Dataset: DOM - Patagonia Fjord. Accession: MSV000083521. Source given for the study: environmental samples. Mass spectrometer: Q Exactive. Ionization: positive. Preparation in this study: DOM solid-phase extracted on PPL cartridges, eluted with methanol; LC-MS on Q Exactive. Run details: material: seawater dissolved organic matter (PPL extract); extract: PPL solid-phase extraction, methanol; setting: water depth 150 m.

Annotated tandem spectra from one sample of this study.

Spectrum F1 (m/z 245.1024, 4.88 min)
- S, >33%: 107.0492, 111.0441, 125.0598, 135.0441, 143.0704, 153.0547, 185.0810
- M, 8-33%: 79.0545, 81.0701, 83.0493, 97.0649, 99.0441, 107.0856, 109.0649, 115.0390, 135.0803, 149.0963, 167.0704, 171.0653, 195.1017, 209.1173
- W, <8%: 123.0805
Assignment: Ion formula C11H17O6+; adduct and structure open. Estimated probability 1.00.
Peak assignments: 185.0810: C9H13O4+ (loss of C2H4O2) | 171.0653: C8H11O4+ (loss of C3H6O2) | 167.0704: C9H11O3+ (loss of C2H6O3) | 153.0547: C8H9O3+ (loss of C3H8O3) | 143.0704: C7H11O3+ | 135.0441: C8H7O2+ | 115.0390: C5H7O3+ | 111.0441: C6H7O2+ | 109.0649: C7H9O+ | 107.0856: C8H11+ | 107.0492: C7H7O+ | 99.0441: C5H7O2+ | 97.0649: C6H9O+ | 83.0493: C5H7O+ | 81.0701: C6H9+ | 79.0545: C6H7+

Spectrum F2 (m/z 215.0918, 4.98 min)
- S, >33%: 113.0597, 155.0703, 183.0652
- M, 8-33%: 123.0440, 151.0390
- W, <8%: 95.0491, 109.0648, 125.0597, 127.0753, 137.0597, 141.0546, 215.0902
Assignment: Likely formula C10H14O5 ([M+H]+, ion C10H15O5+). Estimated probability 0.93.
Candidates for C10H14O5 [M+H]+, with the chance of each: 0.19 dimethyl 2-(2-methylidene-3-oxobutyl)propanedioate, C=C(CC(C(=O)OC)C(=O)OC)C(C)=O | 0.05 dimethyl 1-methyl-5-oxocyclopentane-1,2-dicarboxylate, COC(=O)C1CCC(=O)C1(C)C(=O)OC | 0.05 dimethyl 2-[(E)-4-oxopent-2-enyl]propanedioate, COC(=O)C(CC=CC(C)=O)C(=O)OC | 0.04 dimethyl (E)-6-oxooct-2-enedioate, COC(=O)C=CCCC(=O)CC(=O)OC | 0.67 something else
Peak assignments: 215.0902: C10H15O5+ (precursor) | 183.0652: C9H11O4+ (loss of CH4O) | 155.0703: C8H11O3+ (loss of C2H4O2) | 151.0390: C8H7O3+ (loss of C2H8O2) | 137.0597: C8H9O2+ (loss of C2H6O3) | 123.0440: C7H7O2+ (loss of C3H8O3) | 113.0597: C6H9O2+ | 95.0491: C6H7O+

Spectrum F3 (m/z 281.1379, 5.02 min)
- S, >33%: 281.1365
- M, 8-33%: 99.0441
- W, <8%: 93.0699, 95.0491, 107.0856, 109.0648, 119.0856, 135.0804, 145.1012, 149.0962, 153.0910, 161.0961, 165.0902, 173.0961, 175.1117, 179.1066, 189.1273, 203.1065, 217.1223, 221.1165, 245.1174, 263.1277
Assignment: No annotation.

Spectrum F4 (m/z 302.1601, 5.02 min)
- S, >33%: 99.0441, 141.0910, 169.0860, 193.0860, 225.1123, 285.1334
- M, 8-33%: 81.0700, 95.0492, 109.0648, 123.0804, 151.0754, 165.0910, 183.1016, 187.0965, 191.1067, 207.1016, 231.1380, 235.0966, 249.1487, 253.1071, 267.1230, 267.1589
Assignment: Ion formula C14H24NO6+; adduct and structure open. Estimated probability 0.98.
Peak assignments: 285.1334: C14H21O6+ (loss of NH3) | 267.1230: C14H19O5+ (loss of H2O + NH3) | 253.1071: C13H17O5+ (loss of CH7NO) | 235.0966: C13H15O4+ (loss of CH9NO2) | 225.1123: C12H17O4+ (loss of C2H7NO2) | 207.1016: C12H15O3+ (loss of C2H9NO3) | 193.0860: C11H13O3+ | 191.1067: C12H15O2+ | 187.0965: C9H15O4+ | 183.1016: C10H15O3+ | 169.0860: C9H13O3+ | 151.0754: C9H11O2+ | 141.0910: C8H13O2+ | 109.0648: C7H9O+ | 99.0441: C5H7O2+ | 95.0492: C6H7O+ | 81.0700: C6H9+

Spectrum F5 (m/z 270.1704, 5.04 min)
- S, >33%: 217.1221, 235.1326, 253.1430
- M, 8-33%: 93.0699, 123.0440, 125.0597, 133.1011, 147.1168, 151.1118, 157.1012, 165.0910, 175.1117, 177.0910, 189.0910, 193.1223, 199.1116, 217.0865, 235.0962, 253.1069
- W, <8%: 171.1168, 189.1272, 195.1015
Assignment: Likely formula C14H20O4 ([M+NH4]+, ion C14H24NO4+). Estimated probability 1.00.
Peak assignments: 253.1430: C14H21O4+ (loss of NH3) | 235.1326: C14H19O3+ (loss of H2O + NH3) | 217.1221: C14H17O2+ (loss of 2 H2O + NH3) | 199.1116: C14H15O+ (loss of H9NO3) | 195.1015: C11H15O3+ (loss of C3H9NO) | 193.1223: C12H17O2+ (loss of C2H7NO2) | 189.1272: C13H17O+ (loss of CH7NO3) | 189.0910: C12H13O2+ (loss of C2H11NO2) | 177.0910: C11H13O2+ (loss of C3H11NO2) | 175.1117: C12H15O+ (loss of C2H9NO3) | 171.1168: C13H15+ (loss of CH9NO4) | 157.1012: C12H13+ | 151.1118: C10H15O+ | 147.1168: C11H15+ | 123.0440: C7H7O2+ | 93.0699: C7H9+

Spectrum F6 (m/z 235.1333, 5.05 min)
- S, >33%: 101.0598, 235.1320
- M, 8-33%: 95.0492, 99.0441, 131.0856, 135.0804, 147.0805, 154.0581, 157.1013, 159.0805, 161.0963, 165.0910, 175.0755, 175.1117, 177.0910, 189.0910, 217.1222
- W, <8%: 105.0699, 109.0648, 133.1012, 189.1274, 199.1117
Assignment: Ion formula C14H19O3+; adduct and structure open. Estimated probability 1.00. Co-elutes with F5, which gives this ion as a fragment: possibly formed in the source.
Peak assignments: 235.1320: C14H19O3+ (precursor) | 217.1222: C14H17O2+ (loss of H2O) | 199.1117: C14H15O+ (loss of 2 H2O) | 189.1274: C13H17O+ (loss of CH2O2) | 189.0910: C12H13O2+ (loss of C2H6O) | 177.0910: C11H13O2+ (loss of C3H6O) | 175.1117: C12H15O+ (loss of C2H4O2) | 175.0755: C11H11O2+ (loss of C3H8O) | 161.0963: C11H13O+ (loss of C3H6O2) | 159.0805: C11H11O+ (loss of C3H8O2) | 157.1013: C12H13+ (loss of C2H6O3) | 147.0805: C10H11O+ (loss of C4H8O2) | 131.0856: C10H11+ | 109.0648: C7H9O+ | 105.0699: C8H9+ | 101.0598: C5H9O2+ | 99.0441: C5H7O2+ | 95.0492: C6H7O+

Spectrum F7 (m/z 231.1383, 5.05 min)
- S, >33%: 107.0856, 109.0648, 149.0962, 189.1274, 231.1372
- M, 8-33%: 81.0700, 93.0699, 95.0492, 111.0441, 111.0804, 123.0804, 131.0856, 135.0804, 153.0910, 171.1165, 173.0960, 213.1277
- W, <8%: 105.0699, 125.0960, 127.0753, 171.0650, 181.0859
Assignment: Ion formula C15H19O2+; adduct and structure open. Estimated probability 1.00.
Peak assignments: 231.1372: C15H19O2+ (precursor) | 213.1277: C15H17O+ (loss of H2O) | 189.1274: C13H17O+ (loss of C2H2O) | 173.0960: C12H13O+ (loss of C3H6O) | 171.1165: C13H15+ (loss of C2H4O2) | 153.0910: C9H13O2+ (loss of C6H6) | 131.0856: C10H11+ | 127.0753: C7H11O2+ | 125.0960: C8H13O+ | 111.0804: C7H11O+ | 111.0441: C6H7O2+ | 109.0648: C7H9O+ | 107.0856: C8H11+ | 105.0699: C8H9+ | 95.0492: C6H7O+ | 93.0699: C7H9+ | 81.0700: C6H9+

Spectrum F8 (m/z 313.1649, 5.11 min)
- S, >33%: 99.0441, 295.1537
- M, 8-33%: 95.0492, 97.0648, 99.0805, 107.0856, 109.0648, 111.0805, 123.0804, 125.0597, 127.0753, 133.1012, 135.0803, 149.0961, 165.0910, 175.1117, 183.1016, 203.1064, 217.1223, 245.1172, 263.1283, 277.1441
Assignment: Ion formula C16H25O6+; adduct and structure open. Estimated probability 1.00.
Peak assignments: 295.1537: C16H23O5+ (loss of H2O) | 277.1441: C16H21O4+ (loss of 2 H2O) | 263.1283: C15H19O4+ (loss of CH6O2) | 245.1172: C15H17O3+ (loss of CH8O3) | 217.1223: C14H17O2+ (loss of C2H8O4) | 203.1064: C13H15O2+ | 183.1016: C10H15O3+ | 175.1117: C12H15O+ | 127.0753: C7H11O2+ | 111.0805: C7H11O+ | 109.0648: C7H9O+ | 107.0856: C8H11+ | 99.0805: C6H11O+ | 99.0441: C5H7O2+ | 97.0648: C6H9O+ | 95.0492: C6H7O+

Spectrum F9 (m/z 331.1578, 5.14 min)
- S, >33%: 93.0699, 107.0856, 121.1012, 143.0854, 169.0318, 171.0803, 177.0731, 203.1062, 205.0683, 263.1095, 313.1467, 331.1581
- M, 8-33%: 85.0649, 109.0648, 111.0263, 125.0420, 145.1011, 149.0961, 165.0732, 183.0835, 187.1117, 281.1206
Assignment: Ion formula probably C16H27O5S+. Estimated probability 0.55.
Peak assignments: 331.1581: C16H27O5S+ (precursor) | 313.1467: C16H25O4S+ (loss of H2O) | 281.1206: C15H21O3S+ (loss of CH6O2) | 263.1095: C15H19O2S+ (loss of CH8O3) | 203.1062: C13H15O2+ | 187.1117: C13H15O+ | 183.0835: C10H15OS+ | 177.0731: C11H13S+ | 171.0803: C12H11O+ | 169.0318: C8H9O2S+ | 165.0732: C10H13S+ | 143.0854: C11H11+ | 125.0420: C7H9S+ | 111.0263: C6H7S+ | 109.0648: C7H9O+ | 107.0856: C8H11+ | 93.0699: C7H9+ | 85.0649: C5H9O+

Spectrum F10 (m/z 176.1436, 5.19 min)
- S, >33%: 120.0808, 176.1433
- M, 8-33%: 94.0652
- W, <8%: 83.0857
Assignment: Ion formula C12H18N+; adduct and structure open. Estimated probability 1.00.
Peak assignments: 176.1433: C12H18N+ (precursor) | 120.0808: C8H10N+ (loss of C4H8) | 94.0652: C6H8N+ (loss of C6H10) | 83.0857: C6H11+ (loss of C6H7N)

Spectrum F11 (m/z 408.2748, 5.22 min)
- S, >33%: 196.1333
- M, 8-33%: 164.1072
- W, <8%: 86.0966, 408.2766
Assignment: Ion formula probably C23H38NO5+. Estimated probability 0.76.
Peak assignments: 408.2766: C23H38NO5+ (precursor) | 196.1333: C11H18NO2+ | 164.1072: C10H14NO+

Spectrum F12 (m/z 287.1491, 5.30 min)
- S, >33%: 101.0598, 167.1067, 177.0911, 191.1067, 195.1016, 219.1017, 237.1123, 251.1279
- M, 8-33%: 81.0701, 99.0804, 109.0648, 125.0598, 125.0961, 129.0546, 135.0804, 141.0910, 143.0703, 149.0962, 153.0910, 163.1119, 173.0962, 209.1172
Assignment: Ion formula C14H23O6+; adduct and structure open. Estimated probability 0.98.
Peak assignments: 251.1279: C14H19O4+ (loss of 2 H2O) | 237.1123: C13H17O4+ (loss of CH6O2) | 219.1017: C13H15O3+ (loss of CH8O3) | 209.1172: C12H17O3+ (loss of C2H6O3) | 195.1016: C11H15O3+ (loss of C3H8O3) | 191.1067: C12H15O2+ (loss of C2H8O4) | 177.0911: C11H13O2+ | 173.0962: C12H13O+ | 167.1067: C10H15O2+ | 163.1119: C11H15O+ | 153.0910: C9H13O2+ | 143.0703: C7H11O3+ | 141.0910: C8H13O2+ | 129.0546: C6H9O3+ | 125.0961: C8H13O+ | 109.0648: C7H9O+ | 101.0598: C5H9O2+ | 99.0804: C6H11O+ | 81.0701: C6H9+
